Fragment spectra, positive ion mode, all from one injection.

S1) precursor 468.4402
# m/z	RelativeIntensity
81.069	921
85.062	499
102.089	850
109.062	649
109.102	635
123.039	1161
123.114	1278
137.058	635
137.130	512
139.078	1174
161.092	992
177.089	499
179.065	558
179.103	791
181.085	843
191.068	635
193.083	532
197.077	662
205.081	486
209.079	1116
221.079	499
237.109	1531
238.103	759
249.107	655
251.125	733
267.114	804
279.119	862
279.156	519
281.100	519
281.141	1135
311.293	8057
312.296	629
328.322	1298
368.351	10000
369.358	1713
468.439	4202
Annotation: Ion formula C29H58NO3+; adduct and structure open. Retention 337 s.
Structure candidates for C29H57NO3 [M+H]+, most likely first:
CCCCCCCCCCCCCCCCCC(=O)OCCN1C(C)(C)CC(O)CC1(C)C 0.15
none of these 0.85
Peak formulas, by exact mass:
81.069 C6H9+
109.102 C8H13+
137.058 C8H9O2+
311.293 C20H39O2+
328.322 C20H42NO2+
368.351 C23H46NO2+
468.439 C29H58NO3+ precursor

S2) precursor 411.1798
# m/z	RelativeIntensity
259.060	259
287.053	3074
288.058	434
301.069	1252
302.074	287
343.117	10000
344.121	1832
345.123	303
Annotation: Likely formula C24H26O6 ([M+H]+, ion C24H27O6+). Retention 342 s.
Peak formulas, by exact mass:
287.053 C15H11O6+
301.069 C16H13O6+
343.117 C19H19O6+

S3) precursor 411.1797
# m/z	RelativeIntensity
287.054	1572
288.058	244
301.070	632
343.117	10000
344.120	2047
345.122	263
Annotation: Likely formula C24H26O6 ([M+H]+, ion C24H27O6+). Retention 345 s.
Peak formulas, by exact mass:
287.054 C15H11O6+
301.070 C16H13O6+
343.117 C19H19O6+

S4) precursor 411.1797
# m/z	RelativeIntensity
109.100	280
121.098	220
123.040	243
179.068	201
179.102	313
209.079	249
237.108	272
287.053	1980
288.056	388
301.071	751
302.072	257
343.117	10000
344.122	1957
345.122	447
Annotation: Likely formula C24H26O6 ([M+H]+, ion C24H27O6+). Retention 346 s.
Peak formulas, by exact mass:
287.053 C15H11O6+
301.071 C16H13O6+
343.117 C19H19O6+

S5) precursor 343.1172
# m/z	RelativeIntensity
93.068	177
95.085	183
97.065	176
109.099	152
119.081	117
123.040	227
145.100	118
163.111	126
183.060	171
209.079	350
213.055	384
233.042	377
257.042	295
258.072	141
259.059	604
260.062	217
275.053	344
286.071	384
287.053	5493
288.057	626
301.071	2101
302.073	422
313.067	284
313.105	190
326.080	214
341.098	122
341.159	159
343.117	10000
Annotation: Likely formula C19H18O6 ([M+H]+, ion C19H19O6+). Retention 358 s.
Structure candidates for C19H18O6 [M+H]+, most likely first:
C=CC(C)(C)c1c(O)c2c3c(c(O)cc(C)c3c1O)C(O)=C(O)C2=O 0.19
1,4,6-Trihydroxy-5-methoxy-7-prenylxanthone, COc1c(O)c(CC=C(C)C)cc2c(=O)c3c(O)ccc(O)c3oc12 0.07
Umbilicaxanthone A, COc1cc(CC=C(C)C)c(O)c2c(=O)c3cc(O)cc(O)c3oc12 0.07
none of these 0.67
Peak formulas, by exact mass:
209.079 C11H13O4+
213.055 C13H9O3+
257.042 C14H9O5+
259.059 C14H11O5+
275.053 C14H11O6+
287.053 C15H11O6+
301.071 C16H13O6+
343.117 C19H19O6+ precursor

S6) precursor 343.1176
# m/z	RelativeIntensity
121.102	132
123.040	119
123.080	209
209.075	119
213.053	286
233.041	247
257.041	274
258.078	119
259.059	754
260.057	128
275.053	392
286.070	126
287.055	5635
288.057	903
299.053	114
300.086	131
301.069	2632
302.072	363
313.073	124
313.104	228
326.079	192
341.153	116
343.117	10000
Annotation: Likely formula C19H18O6 ([M+H]+, ion C19H19O6+). Retention 359 s.
Structure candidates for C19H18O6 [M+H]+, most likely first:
C=CC(C)(C)c1c(O)c2c3c(c(O)cc(C)c3c1O)C(O)=C(O)C2=O 0.19
1,4,6-Trihydroxy-5-methoxy-7-prenylxanthone, COc1c(O)c(CC=C(C)C)cc2c(=O)c3c(O)ccc(O)c3oc12 0.07
Umbilicaxanthone A, COc1cc(CC=C(C)C)c(O)c2c(=O)c3cc(O)cc(O)c3oc12 0.07
none of these 0.67
Peak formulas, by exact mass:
213.053 C13H9O3+
259.059 C14H11O5+
275.053 C14H11O6+
287.055 C15H11O6+
301.069 C16H13O6+
313.104 C18H17O5+
343.117 C19H19O6+ precursor

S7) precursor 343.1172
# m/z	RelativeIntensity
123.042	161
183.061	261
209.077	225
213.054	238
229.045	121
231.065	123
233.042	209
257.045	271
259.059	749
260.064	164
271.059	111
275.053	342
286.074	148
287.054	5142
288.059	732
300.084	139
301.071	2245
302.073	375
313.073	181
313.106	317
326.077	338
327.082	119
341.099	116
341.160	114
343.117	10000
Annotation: Likely formula C19H18O6 ([M+H]+, ion C19H19O6+). Retention 362 s.
Structure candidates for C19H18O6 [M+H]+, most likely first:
C=CC(C)(C)c1c(O)c2c3c(c(O)cc(C)c3c1O)C(O)=C(O)C2=O 0.19
1,4,6-Trihydroxy-5-methoxy-7-prenylxanthone, COc1c(O)c(CC=C(C)C)cc2c(=O)c3c(O)ccc(O)c3oc12 0.07
Umbilicaxanthone A, COc1cc(CC=C(C)C)c(O)c2c(=O)c3cc(O)cc(O)c3oc12 0.07
none of these 0.67
Peak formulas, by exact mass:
213.054 C13H9O3+
233.042 C12H9O5+
257.045 C14H9O5+
259.059 C14H11O5+
275.053 C14H11O6+
287.054 C15H11O6+
301.071 C16H13O6+
313.106 C18H17O5+
343.117 C19H19O6+ precursor

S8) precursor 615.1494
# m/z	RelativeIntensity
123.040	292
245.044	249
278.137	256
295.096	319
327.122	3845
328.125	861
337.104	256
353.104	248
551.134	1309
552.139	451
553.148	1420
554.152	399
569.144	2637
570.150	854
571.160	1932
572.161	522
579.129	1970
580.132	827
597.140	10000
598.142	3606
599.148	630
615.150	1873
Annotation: Ion formula C33H27O12+; adduct and structure open. Retention 363 s.
Peak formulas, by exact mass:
327.122 C19H19O5+
551.134 C32H23O9+
553.148 C32H25O9+
569.144 C32H25O10+
571.160 C32H27O10+
579.129 C33H23O10+
597.140 C33H25O11+
615.150 C33H27O12+ precursor

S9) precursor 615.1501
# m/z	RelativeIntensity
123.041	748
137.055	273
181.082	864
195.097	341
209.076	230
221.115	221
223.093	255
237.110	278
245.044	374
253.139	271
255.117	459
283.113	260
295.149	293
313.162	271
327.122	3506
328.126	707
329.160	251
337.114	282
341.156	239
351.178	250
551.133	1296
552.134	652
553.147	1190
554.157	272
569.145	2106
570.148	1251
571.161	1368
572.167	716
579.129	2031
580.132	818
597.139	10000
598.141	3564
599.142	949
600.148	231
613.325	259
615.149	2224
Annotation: Ion formula C33H27O12+; adduct and structure open. Retention 366 s.
Peak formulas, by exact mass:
255.117 C20H15+
327.122 C19H19O5+
551.133 C32H23O9+
553.147 C32H25O9+
569.145 C32H25O10+
571.161 C32H27O10+
579.129 C33H23O10+
597.139 C33H25O11+
615.149 C33H27O12+ precursor

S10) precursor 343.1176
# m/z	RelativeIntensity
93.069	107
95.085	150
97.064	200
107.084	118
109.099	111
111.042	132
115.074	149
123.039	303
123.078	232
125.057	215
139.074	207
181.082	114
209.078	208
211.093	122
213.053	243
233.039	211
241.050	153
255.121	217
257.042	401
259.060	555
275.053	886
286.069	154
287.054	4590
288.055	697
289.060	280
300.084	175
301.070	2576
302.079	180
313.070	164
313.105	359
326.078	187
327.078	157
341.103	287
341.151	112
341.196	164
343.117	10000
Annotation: Likely formula C19H18O6 ([M+H]+, ion C19H19O6+). Retention 367 s.
Structure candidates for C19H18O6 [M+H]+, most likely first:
C=CC(C)(C)c1c(O)c2c3c(c(O)cc(C)c3c1O)C(O)=C(O)C2=O 0.19
1,4,6-Trihydroxy-5-methoxy-7-prenylxanthone, COc1c(O)c(CC=C(C)C)cc2c(=O)c3c(O)ccc(O)c3oc12 0.07
Umbilicaxanthone A, COc1cc(CC=C(C)C)c(O)c2c(=O)c3cc(O)cc(O)c3oc12 0.07
none of these 0.67
Peak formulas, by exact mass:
97.064 C6H9O+
139.074 C8H11O2+
213.053 C13H9O3+
257.042 C14H9O5+
259.060 C14H11O5+
275.053 C14H11O6+
287.054 C15H11O6+
301.070 C16H13O6+
313.105 C18H17O5+
343.117 C19H19O6+ precursor

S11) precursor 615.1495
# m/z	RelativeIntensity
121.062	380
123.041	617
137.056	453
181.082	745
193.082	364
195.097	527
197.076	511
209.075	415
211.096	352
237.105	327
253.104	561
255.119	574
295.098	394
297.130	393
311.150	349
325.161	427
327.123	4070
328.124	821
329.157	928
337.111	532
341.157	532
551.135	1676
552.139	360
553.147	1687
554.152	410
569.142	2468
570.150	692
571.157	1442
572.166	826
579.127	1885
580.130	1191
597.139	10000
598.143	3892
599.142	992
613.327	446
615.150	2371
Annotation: Ion formula C33H27O12+; adduct and structure open. Retention 368 s.
Peak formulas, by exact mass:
327.123 C19H19O5+
551.135 C32H23O9+
553.147 C32H25O9+
569.142 C32H25O10+
571.157 C32H27O10+
579.127 C33H23O10+
597.139 C33H25O11+
615.150 C33H27O12+ precursor

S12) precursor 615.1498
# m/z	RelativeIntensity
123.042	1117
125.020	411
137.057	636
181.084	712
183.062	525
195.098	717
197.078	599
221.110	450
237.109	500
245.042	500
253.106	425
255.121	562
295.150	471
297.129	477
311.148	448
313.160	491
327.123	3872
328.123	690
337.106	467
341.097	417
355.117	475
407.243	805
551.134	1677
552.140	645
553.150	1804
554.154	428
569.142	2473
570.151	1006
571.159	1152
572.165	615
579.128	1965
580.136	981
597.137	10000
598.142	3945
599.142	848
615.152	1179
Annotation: Ion formula C33H27O12+; adduct and structure open. Retention 370 s.
Peak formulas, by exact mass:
245.042 C13H9O5+
253.106 C13H17O5+
295.150 C23H19+
297.129 C22H17O+
313.160 C23H21O+
327.123 C19H19O5+
337.106 C20H17O5+
355.117 C20H19O6+
551.134 C32H23O9+
553.150 C32H25O9+
569.142 C32H25O10+
571.159 C32H27O10+
579.128 C33H23O10+
597.137 C33H25O11+
615.152 C33H27O12+ precursor

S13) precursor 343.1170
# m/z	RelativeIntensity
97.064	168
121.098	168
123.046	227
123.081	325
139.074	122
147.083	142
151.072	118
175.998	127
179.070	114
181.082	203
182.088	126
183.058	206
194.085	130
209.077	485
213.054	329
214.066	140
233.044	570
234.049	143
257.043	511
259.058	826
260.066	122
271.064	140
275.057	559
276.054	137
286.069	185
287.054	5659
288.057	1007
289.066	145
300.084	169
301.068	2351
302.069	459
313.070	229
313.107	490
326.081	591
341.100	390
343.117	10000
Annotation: Likely formula C19H18O6 ([M+H]+, ion C19H19O6+). Retention 370 s.
Structure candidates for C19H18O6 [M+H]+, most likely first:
C=CC(C)(C)c1c(O)c2c3c(c(O)cc(C)c3c1O)C(O)=C(O)C2=O 0.19
1,4,6-Trihydroxy-5-methoxy-7-prenylxanthone, COc1c(O)c(CC=C(C)C)cc2c(=O)c3c(O)ccc(O)c3oc12 0.07
Umbilicaxanthone A, COc1cc(CC=C(C)C)c(O)c2c(=O)c3cc(O)cc(O)c3oc12 0.07
none of these 0.67
Peak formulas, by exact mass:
123.081 C8H11O+
213.054 C13H9O3+
233.044 C12H9O5+
257.043 C14H9O5+
259.058 C14H11O5+
287.054 C15H11O6+
301.068 C16H13O6+
313.070 C17H13O6+
313.107 C18H17O5+
343.117 C19H19O6+ precursor

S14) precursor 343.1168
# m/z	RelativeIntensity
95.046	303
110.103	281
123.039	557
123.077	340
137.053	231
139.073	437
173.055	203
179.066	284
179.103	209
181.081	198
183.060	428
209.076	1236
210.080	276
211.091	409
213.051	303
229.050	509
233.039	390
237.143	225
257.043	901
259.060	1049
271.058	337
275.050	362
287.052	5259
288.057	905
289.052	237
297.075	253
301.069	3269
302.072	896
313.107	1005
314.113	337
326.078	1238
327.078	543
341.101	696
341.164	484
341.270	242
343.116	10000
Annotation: Likely formula C19H18O6 ([M+H]+, ion C19H19O6+). Retention 394 s.
Structure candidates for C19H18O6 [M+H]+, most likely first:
C=CC(C)(C)c1c(O)c2c3c(c(O)c(O)c(O)c3c1O)C(=O)C=C2C 0.07
isocudraniaxanthone B, C=CC(C)(C)c1c(OC)cc(O)c2c(=O)c3ccc(O)c(O)c3oc12 0.05
none of these 0.88
Peak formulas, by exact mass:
229.050 C13H9O4+
257.043 C14H9O5+
259.060 C14H11O5+
271.058 C15H11O5+
287.052 C15H11O6+
297.075 C17H13O5+
301.069 C16H13O6+
313.107 C18H17O5+
343.116 C19H19O6+ precursor

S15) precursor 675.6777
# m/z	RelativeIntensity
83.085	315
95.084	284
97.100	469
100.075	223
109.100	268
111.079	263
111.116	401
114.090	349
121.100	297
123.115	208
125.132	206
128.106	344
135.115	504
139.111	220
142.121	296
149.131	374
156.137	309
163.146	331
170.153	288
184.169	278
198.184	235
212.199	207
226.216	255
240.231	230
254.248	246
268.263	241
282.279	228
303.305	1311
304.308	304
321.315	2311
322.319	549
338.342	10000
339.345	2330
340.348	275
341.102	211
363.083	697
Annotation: Ion formula C44H87N2O2+; adduct and structure open. Retention 409 s.
Peak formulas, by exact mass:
97.100 C7H13+
111.116 C8H15+
135.115 C10H15+
303.305 C22H39+
321.315 C22H41O+
338.342 C22H44NO+

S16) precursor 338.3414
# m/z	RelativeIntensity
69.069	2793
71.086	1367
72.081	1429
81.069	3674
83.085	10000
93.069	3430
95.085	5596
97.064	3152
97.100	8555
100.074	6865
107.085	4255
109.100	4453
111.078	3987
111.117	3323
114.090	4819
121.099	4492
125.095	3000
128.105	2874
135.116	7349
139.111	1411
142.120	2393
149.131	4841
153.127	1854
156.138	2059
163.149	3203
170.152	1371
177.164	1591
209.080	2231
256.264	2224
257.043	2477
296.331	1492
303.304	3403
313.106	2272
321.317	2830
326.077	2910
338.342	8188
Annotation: Ion formula C22H44NO+; adduct and structure open. Class: Fatty Acyls. Retention 411 s.
Peak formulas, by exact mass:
69.069 C5H9+
71.086 C5H11+
72.081 C4H10N+
81.069 C6H9+
83.085 C6H11+
93.069 C7H9+
95.085 C7H11+
97.064 C6H9O+
97.100 C7H13+
100.074 C5H10NO+
107.085 C8H11+
109.100 C8H13+
111.117 C8H15+
114.090 C6H12NO+
125.095 C8H13O+
135.116 C10H15+
139.111 C9H15O+
149.131 C11H17+
153.127 C10H17O+
156.138 C9H18NO+
163.149 C12H19+
177.164 C13H21+
256.264 C16H34NO+
296.331 C20H42N+
303.304 C22H39+
321.317 C22H41O+
338.342 C22H44NO+ precursor

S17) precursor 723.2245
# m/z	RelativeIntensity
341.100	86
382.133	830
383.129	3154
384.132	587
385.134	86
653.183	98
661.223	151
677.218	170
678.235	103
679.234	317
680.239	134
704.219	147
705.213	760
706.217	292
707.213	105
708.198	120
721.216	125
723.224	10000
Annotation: Best formula C32H37F2N4O11P as [M+H]+; not identified further. Retention 417 s.
Peak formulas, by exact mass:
677.218 C31H36F2N4O9P+
679.234 C31H38F2N4O9P+
705.213 C32H36F2N4O10P+
723.224 C32H38F2N4O11P+ precursor

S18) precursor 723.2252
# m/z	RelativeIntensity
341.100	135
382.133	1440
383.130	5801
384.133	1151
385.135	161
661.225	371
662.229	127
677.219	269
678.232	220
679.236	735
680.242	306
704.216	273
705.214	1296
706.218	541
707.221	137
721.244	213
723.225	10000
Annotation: C34H41FO14P+ fits the precursor and fragments; [M+H]+ of C34H40FO14P. Structure not assigned. Retention 422 s.
Peak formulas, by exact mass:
705.214 C34H39FO13P+
723.225 C34H41FO14P+ precursor

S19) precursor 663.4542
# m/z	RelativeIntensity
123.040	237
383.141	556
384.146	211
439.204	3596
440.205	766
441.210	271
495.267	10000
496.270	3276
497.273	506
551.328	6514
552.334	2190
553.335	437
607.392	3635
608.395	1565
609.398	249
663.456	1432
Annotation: Tris(2,4-di-tert-butylphenyl)phosphate, C42H63O4P, [M+H]+, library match (level 2). SMILES CC(C)(C)c1ccc(OP(=O)(Oc2ccc(C(C)(C)C)cc2C(C)(C)C)Oc2ccc(C(C)(C)C)cc2C(C)(C)C)c(C(C)(C)C)c1. Retention 516 s.
Peak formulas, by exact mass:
383.141 C22H24O4P+
439.204 C26H32O4P+
495.267 C30H40O4P+
551.328 C34H48O4P+
607.392 C38H56O4P+
663.456 C42H64O4P+ precursor

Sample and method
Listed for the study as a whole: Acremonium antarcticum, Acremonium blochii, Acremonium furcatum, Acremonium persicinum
MS platform: impact HD
Preparation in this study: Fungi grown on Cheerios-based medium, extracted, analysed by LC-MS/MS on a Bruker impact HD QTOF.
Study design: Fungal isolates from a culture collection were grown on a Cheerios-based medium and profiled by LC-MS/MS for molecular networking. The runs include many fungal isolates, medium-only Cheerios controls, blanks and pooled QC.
Method: LC-MS/MS, Bruker impact HD
Medium: Cheerios-based medium
Project: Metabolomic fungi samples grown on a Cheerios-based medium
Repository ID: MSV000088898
